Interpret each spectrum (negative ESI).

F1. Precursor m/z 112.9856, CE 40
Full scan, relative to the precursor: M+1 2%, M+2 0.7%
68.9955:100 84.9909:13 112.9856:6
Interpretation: The ion is C2F3O2-. Possibly formed in the source. Confidence 0.97. Retention 418 s.
Fragment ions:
- 112.9856 = C2F3O2- (precursor)
- 84.9909 = CF3O-
- 68.9955 = CF3-

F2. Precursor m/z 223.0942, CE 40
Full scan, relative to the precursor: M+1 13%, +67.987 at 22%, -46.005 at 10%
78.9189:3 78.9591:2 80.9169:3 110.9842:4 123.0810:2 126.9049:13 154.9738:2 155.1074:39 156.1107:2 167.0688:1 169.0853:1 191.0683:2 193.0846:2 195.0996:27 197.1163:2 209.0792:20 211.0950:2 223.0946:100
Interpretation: The ion is C10H16NaO4-. Class: Fatty Acyls. This ion alone may not settle the call. Confidence 0.98. Retention 439 s.
Fragment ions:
- 223.0946 = C10H16NaO4- (precursor)
- 209.0792 = C9H14NaO4-
- 195.0996 = C9H16NaO3-
- 193.0846 = C9H14NaO3-
- 191.0683 = C9H12NaO3-
- 155.1074 = C9H15O2-
- 123.0810 = C8H11O-

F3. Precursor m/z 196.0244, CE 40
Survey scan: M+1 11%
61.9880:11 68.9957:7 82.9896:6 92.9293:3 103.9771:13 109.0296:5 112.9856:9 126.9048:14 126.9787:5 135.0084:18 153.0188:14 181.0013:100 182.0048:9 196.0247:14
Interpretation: The ion is C8H6NO5-. Confidence 0.99. Retention 444 s.
Fragment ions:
- 196.0247 = C8H6NO5- (precursor)
- 153.0188 = C7H5O4-
- 109.0296 = C6H5O2-

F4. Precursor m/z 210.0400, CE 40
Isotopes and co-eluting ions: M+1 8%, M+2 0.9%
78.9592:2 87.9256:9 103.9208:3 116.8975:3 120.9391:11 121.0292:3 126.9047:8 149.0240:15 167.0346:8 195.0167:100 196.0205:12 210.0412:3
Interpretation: Likely formula C9H9NO5 ([M-H]-, ion C9H8NO5-). Confidence 0.99. Retention 461 s.
Fragment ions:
- 210.0412 = C9H8NO5- (precursor)
- 195.0167 = C8H5NO5-•
- 167.0346 = C8H7O4-
- 149.0240 = C8H5O3-
Candidates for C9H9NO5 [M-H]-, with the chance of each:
- 3-methoxy-5-[(E)-2-nitroethenyl]benzene-1,2-diol, COc1cc(C=C[N+](=O)[O-])cc(O)c1O (34%)
- Nitroapocynin, COc1cc(C(C)=O)cc([N+](=O)[O-])c1O (5%)
- something else (61%)

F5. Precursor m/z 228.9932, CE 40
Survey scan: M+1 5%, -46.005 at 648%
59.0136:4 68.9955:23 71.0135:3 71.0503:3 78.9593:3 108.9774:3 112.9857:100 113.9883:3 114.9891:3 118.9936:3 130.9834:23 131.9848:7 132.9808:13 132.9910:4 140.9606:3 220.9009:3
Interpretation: The ion is C4H3F6O4-. Class: Organooxygen compounds. This ion alone may not settle the call. Confidence 0.91. Retention 473 s.
Fragment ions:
- 132.9910 = C2HF4O2-
- 112.9857 = C2F3O2-
- 68.9955 = CF3-
- 59.0136 = C2H3O2-

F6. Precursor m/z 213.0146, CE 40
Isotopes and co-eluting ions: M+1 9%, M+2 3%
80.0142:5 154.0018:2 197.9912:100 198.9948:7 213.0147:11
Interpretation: Likely formula C7H6N2O6 ([M-H]-, ion C7H5N2O6-). Confidence 0.93. Retention 493 s.
Fragment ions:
- 213.0147 = C7H5N2O6- (precursor)
- 80.0142 = C4H2NO-
Candidates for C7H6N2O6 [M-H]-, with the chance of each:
- 2-Methoxy-4,6-dinitrophenol, COc1cc([N+](=O)[O-])cc([N+](=O)[O-])c1O (10%)
- 3,5-dinitroguaiacol, COc1c(O)cc([N+](=O)[O-])cc1[N+](=O)[O-] (6%)
- 2-methoxy-3,4-dinitrophenol, COc1c(O)ccc([N+](=O)[O-])c1[N+](=O)[O-] (4%)
- something else (80%)

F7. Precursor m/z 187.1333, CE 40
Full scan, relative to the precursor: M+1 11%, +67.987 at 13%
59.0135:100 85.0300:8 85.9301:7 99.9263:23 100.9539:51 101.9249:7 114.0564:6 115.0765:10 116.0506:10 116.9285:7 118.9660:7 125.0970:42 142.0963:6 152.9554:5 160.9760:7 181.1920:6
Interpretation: The ion is C10H19O3-. Confidence 1.00. Retention 500 s.
Fragment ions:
- 125.0970 = C8H13O-
- 115.0765 = C6H11O2-
- 85.0300 = C4H5O2-
- 59.0135 = C2H3O2-

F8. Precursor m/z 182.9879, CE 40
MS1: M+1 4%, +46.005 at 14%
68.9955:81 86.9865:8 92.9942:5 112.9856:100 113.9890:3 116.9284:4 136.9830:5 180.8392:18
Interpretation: The ion is C3HF6O2-. Class: Organooxygen compounds. Confidence 0.99. Retention 538 s.
Fragment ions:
- 112.9856 = C2F3O2-
- 68.9955 = CF3-

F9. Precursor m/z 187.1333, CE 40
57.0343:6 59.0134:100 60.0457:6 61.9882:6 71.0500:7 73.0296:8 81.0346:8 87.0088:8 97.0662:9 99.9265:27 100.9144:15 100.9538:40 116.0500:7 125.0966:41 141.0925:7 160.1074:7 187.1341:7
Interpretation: The ion is C10H19O3-. Confidence 1.00. Retention 540 s.
Fragment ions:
- 187.1341 = C10H19O3- (precursor)
- 141.0925 = C8H13O2-
- 125.0966 = C8H13O-
- 97.0662 = C6H9O-
- 87.0088 = C3H3O3-
- 81.0346 = C5H5O-
- 73.0296 = C3H5O2-
- 71.0500 = C4H7O-
- 59.0134 = C2H3O2-
- 57.0343 = C3H5O-

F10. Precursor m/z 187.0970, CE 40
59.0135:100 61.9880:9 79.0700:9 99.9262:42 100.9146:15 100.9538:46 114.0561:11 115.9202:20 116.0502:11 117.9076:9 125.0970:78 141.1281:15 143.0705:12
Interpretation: The ion is C9H15O4-. Confidence 1.00. Retention 540 s.
Fragment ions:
- 143.0705 = C7H11O3-
- 125.0970 = C8H13O-
- 59.0135 = C2H3O2-

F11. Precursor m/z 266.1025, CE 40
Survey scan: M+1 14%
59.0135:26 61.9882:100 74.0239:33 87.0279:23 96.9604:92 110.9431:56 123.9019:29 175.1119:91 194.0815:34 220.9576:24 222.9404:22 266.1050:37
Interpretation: The ion is C13H16NO5-. Confidence 0.97. Retention 547 s.
Fragment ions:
- 266.1050 = C13H16NO5- (precursor)
- 194.0815 = C10H12NO3-
- 175.1119 = C12H15O-
- 74.0239 = C2H4NO2-
- 59.0135 = C2H3O2-

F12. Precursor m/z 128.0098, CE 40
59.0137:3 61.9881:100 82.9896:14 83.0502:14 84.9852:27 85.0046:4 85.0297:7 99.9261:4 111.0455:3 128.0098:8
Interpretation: The ion is C3H2N3O3-. Confidence 0.98. Retention 553 s.
Fragment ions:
- 128.0098 = C3H2N3O3- (precursor)
- 85.0046 = C2HN2O2-

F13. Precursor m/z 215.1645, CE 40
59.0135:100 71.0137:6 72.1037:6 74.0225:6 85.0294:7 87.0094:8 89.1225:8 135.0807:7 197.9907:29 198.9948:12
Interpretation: The ion is C12H23O3-. Confidence 0.99. Retention 574 s.
Fragment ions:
- 135.0807 = C9H11O-
- 87.0094 = C3H3O3-
- 85.0294 = C4H5O2-
- 71.0137 = C3H3O2-
- 59.0135 = C2H3O2-
Candidates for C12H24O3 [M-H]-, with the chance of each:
- 3-hydroxylauric acid, CCCCCCCCCC(O)CC(=O)O (16%)
- something else (84%)

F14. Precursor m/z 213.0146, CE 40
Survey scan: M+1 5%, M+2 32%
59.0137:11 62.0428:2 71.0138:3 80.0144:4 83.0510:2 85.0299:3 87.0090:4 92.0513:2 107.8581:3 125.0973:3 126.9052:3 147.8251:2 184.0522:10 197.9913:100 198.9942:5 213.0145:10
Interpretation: Likely formula C7H6N2O6 ([M-H]-, ion C7H5N2O6-). Confidence 0.92. Retention 597 s.
Fragment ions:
- 213.0145 = C7H5N2O6- (precursor)
- 87.0090 = C3H3O3-
- 80.0144 = C4H2NO-
Candidates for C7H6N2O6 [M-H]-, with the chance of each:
- 2-Methoxy-4,6-dinitrophenol, COc1cc([N+](=O)[O-])cc([N+](=O)[O-])c1O (10%)
- 3,5-dinitroguaiacol, COc1c(O)cc([N+](=O)[O-])cc1[N+](=O)[O-] (6%)
- 2-methoxy-3,4-dinitrophenol, COc1c(O)ccc([N+](=O)[O-])c1[N+](=O)[O-] (4%)
- something else (80%)

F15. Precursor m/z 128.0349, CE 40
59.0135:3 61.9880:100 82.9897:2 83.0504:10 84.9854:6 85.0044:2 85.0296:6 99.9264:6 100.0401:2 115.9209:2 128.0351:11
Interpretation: The ion is C5H6NO3-. Confidence 0.98. Retention 600 s.
Fragment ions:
- 128.0351 = C5H6NO3- (precursor)
- 85.0296 = C4H5O2-

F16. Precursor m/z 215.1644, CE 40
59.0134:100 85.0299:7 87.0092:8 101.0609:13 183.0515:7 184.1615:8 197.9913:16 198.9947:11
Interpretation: The ion is C12H23O3-. Confidence 0.99. Retention 601 s.
Fragment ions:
- 101.0609 = C5H9O2-
- 87.0092 = C3H3O3-
- 85.0299 = C4H5O2-
- 59.0134 = C2H3O2-
Candidates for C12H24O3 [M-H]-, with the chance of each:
- 3-hydroxylauric acid, CCCCCCCCCC(O)CC(=O)O (16%)
- something else (84%)

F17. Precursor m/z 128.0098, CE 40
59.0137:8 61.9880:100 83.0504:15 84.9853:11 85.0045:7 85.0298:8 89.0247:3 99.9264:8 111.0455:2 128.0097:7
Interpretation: The ion is C3H2N3O3-. Confidence 0.98. Retention 603 s.
Fragment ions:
- 128.0097 = C3H2N3O3- (precursor)
- 85.0045 = C2HN2O2-

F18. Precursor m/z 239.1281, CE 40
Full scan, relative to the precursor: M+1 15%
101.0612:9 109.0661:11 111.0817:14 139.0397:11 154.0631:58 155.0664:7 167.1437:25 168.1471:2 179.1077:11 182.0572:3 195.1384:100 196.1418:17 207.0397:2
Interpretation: The ion is C13H19O4-. Confidence 0.99. Retention 616 s.
Fragment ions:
- 195.1384 = C12H19O2-
- 179.1077 = C11H15O2-
- 167.1437 = C11H19O-
- 154.0631 = C8H10O3-•
- 139.0397 = C7H7O3-
- 111.0817 = C7H11O-
- 109.0661 = C7H9O-
- 101.0612 = C5H9O2-

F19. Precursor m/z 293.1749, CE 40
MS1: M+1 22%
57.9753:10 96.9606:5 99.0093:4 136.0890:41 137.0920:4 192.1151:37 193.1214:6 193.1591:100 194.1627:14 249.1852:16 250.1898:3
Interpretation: The ion is C17H25O4-. Confidence 1.00. Retention 626 s.
Fragment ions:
- 249.1852 = C16H25O2-
- 193.1591 = C13H21O-
- 192.1151 = C12H16O2-•
- 136.0890 = C9H12O-•
- 99.0093 = C4H3O3-

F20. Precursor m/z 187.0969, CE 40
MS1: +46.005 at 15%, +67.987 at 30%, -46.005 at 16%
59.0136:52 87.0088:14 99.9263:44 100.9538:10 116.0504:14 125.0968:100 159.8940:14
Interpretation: The ion is C9H15O4-. Class: Fatty Acyls. Confidence 1.00. Retention 639 s.
Fragment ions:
- 125.0968 = C8H13O-
- 87.0088 = C3H3O3-
- 59.0136 = C2H3O2-

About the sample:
Organism: Caenorhabditis elegans
Preparation in this study: Pooled samples resuspended in 120 uL water; HSS T3 UPLC, water/acetonitrile with 0.1% formic acid gradient; Q Exactive Orbitrap, positive and negative, 70-1000 m/z, data-dependent MS/MS.
Run details: method: negative mode; fraction: 4-4.5 min; treatment: heat shock; fractionation: fraction 4-4.5 min
Data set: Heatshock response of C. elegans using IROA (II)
